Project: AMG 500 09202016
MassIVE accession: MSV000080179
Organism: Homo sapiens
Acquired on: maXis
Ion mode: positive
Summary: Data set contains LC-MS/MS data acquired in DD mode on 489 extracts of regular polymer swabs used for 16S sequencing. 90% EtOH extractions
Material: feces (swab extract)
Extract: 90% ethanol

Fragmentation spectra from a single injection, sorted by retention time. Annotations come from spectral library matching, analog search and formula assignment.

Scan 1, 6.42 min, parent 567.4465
strong (>30%): 89.059 [C4H9O2+] 133.085 [C6H13O3+] 177.112
medium (5-30%): 85.100 [C6H13+] 197.226 [C14H29+] 285.278 [C18H37O2+] 371.228 567.448 [C30H63O9+ precursor] 99.116 [C7H15+] 221.139 127.148 [C9H19+] 269.246 [C17H33O2+] 327.201 113.132 [C8H17+]
C30H63O9+; most likely C30H62O9 as [M+H]+. No structure assigned. Likely class: Organooxygen compounds.
Candidates for C30H62O9 [M+H]+, with the chance of each: CCCCCCCCCCCCCCOCCOCCOCCOCCOCCOCCOCCOCCO: 0.49 | none of these: 0.51

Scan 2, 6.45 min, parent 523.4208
strong (>30%): 89.059 133.085 177.112
medium (5-30%): 85.101 [C6H13+] 327.202 285.278 [C18H37O2+] 523.422 [C28H59O8+ precursor] 197.226 [C14H29+] 113.133 [C8H17+] 99.115 [C7H15+] 283.174 [C12H27O7+] 239.149 [C10H23O6+] 127.147 [C9H19+] 107.070 [C4H11O3+]
C28H59O8+; most likely C28H58O8 as [M+H]+. No structure assigned. Likely class: Organooxygen compounds.
Candidates for C28H58O8 [M+H]+, with the chance of each: CCCCCCCCCCCCCCOCCOCCOCCOCCOCCOCCOCCO: 0.45 | none of these: 0.55

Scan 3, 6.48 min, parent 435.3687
strong (>30%): 89.059 133.086 239.148 [C10H23O6+]
medium (5-30%): 177.112 85.100 [C6H13+] 435.368 [C24H51O6+ precursor] 98.984 99.117 [C7H15+] 113.132 [C8H17+] 197.226 [C14H29+] 285.279 195.123 [C8H19O5+] 151.094 141.164 [C10H21+]
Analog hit: Laureth-5 | CCCCCCCCCCCCOCCOCCOCCOCCOCCO | [M+H]+ | delta +28.0313 | +C2H4. Likely C24H50O6, observed as [M+H]+. Most simply C2H4 more (chain two carbons longer, or two methyls), position undetermined. The link is tentative.

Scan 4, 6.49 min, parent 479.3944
strong (>30%): 89.059 133.086
medium (5-30%): 177.112 283.174 [C12H27O7+] 85.100 [C6H13+] 239.150 141.162 195.124 479.397 [C26H55O7+ precursor] 241.255 197.224 127.148 [C9H19+] 117.089 [C6H13O2+] 285.280
C26H55O7+; most likely C26H54O7 as [M+H]+. No structure assigned. Likely class: Organooxygen compounds.
Candidates for C26H54O7 [M+H]+, with the chance of each: 3,6,9,12,15,18-Hexaoxadotriacontan-1-ol, CCCCCCCCCCCCCCOCCOCCOCCOCCOCCOCCO: 0.47 | none of these: 0.53

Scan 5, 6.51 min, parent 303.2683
strong (>30%): 303.267 [C21H35O+ precursor] 81.033 [C5H5O+] 83.084 [C6H11+] 107.069 95.085 [C7H11+] 81.069 [C6H9+] 93.068 [C7H9+] 91.054 [C7H7+] 79.053 [C6H7+] 119.085 [C9H11+] 131.085 [C10H11+] 145.101 [C11H13+] 89.058
medium (5-30%): 107.083
Composition C21H35O+; not identified further. This ion alone may not settle the call.

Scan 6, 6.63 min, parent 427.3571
strong (>30%): 165.090 [C10H13O2+] 427.355 [C29H47O2+ precursor]
medium (5-30%): 149.095 [C10H13O+] 166.094 83.085 [C6H11+] 109.101 [C8H13+] 205.121 [C13H17O2+] 191.108 177.095 189.091 [C12H13O2+] 203.107 175.111 [C12H15O+]
weak (<5%): 137.096 [C9H13O+] 123.119
Composition C29H47O2+; not identified further. Likely class: Prenol lipids.
Candidates for C29H46O2 [M+H]+, with the chance of each: CC(C)=CCCC(C)=CCCC(C)CCCC1(C)CCc2c(C)c(O)c(C)c(C)c2O1: 0.36 | none of these: 0.64

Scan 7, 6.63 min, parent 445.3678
strong (>30%): 149.096 [C10H13O+]
medium (5-30%): 165.090 [C10H13O2+] 427.358 150.100 191.179 [C14H23+] 205.121 [C13H17O2+] 395.363
weak (<5%): 217.193 [C16H25+] 109.101 [C8H13+] 119.086 121.100 [C9H13+] 428.363 443.329 135.116
Composition C29H49O3+; not identified further. Likely class: Prenol lipids.

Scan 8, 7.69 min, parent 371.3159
strong (>30%): 129.054 [C6H9O3+] 147.065 [C6H11O4+] 101.059 [C5H9O2+]
medium (5-30%): 111.043 [C6H7O2+] 83.049 130.058
weak (<5%): 148.068 113.131 241.180 [C14H25O3+] 112.046
C22H42O4, [M+H]+: Di(2-ethylhexyl) adipate or an isomer (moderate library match). C(CC)(CCCC)COC(=O)CCCCC(=O)OCC(CC)CCCC. Compound class: Lipids and lipid-like molecules > Fatty Acyls.

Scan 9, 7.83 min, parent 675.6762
strong (>30%): 338.341 [C22H44NO+]
medium (5-30%): 339.345 673.485 321.315 [C22H41O+]
weak (<5%): 97.100 83.085 303.305 95.084 135.116 311.295 340.348
Composition C44H87N2O2+; not identified further. Likely class: Fatty Acyls.

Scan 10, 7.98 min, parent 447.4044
strong (>30%): 89.059 195.122 [C8H19O5+] 133.084 447.401 [C26H55O5+ precursor]
medium (5-30%): 85.101 [C6H13+] 177.111 97.100 [C7H13+] 151.095 [C6H15O4+] 311.291 113.132 [C8H17+] 165.088 125.134 107.071 99.120
C26H55O5+; most likely C26H54O5 as [M+H]+. No structure assigned.
Candidates for C26H54O5 [M+H]+, with the chance of each: 2-[2-[2-(2-octadecoxyethoxy)ethoxy]ethoxy]ethanol, CCCCCCCCCCCCCCCCCCOCCOCCOCCOCCO: 0.49 | none of these: 0.51

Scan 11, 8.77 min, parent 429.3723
strong (>30%): 429.373 165.090 [C10H13O2+]
medium (5-30%): 163.111 [C11H15O+] 166.095 167.070 137.095 [C9H13O+] 205.124 177.092 81.069 [C6H9+] 191.107 [C12H15O2+] 149.095 [C10H13O+] 83.086 [C6H11+] 219.137 [C14H19O2+] 95.085 [C7H11+]
Composition C29H49O2+; not identified further.

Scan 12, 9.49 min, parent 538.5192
strong (>30%): 264.269 520.509
medium (5-30%): 265.272 282.279 521.512 502.500 252.268 [C17H34N+]
weak (<5%): 236.238 490.496 503.501 283.282 256.264
Level 3: Cer 18:1;O2/16:0 | C34H67NO3 | [M+H]+. Double-bond positions are not determined.
